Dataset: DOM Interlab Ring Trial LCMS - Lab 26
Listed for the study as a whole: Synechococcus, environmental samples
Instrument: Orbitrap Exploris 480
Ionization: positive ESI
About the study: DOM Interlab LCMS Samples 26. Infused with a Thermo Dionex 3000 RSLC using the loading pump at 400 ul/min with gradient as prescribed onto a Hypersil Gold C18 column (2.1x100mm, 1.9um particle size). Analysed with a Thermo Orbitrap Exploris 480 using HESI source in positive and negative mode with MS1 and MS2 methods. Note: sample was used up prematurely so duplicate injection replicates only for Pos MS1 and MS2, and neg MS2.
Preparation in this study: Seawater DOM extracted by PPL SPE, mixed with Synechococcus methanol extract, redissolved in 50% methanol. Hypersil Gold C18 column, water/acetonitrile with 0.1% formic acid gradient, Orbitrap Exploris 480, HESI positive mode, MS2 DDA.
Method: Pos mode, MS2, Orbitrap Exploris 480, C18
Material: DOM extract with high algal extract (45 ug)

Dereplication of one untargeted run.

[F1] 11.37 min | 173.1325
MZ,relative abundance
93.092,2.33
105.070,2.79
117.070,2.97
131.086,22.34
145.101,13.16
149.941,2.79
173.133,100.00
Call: The ion is C13H17+.
Annotated peaks: 173.133: C13H17+ precursor; 145.101: C11H13+ (loss of C2H4); 131.086: C10H11+ (loss of C3H6); 117.070: C9H9+ (loss of C4H8); 105.070: C8H9+ (loss of C5H8)

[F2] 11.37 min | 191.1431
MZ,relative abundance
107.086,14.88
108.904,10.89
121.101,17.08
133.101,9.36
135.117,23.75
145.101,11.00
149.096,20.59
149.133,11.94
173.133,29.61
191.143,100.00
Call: The ion is C13H19O+.
Annotated peaks: 191.143: C13H19O+ precursor; 173.133: C13H17+ (loss of H2O); 149.133: C11H17+ (loss of C2H2O); 149.096: C10H13O+ (loss of C3H6); 145.101: C11H13+ (loss of C2H6O); 135.117: C10H15+ (loss of C3H4O); 133.101: C10H13+ (loss of C3H6O); 107.086: C8H11+ (loss of C5H8O)

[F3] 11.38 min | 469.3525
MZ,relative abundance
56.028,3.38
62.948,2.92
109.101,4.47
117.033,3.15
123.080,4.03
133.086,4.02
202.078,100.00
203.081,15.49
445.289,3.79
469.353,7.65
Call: No confident match or formula.
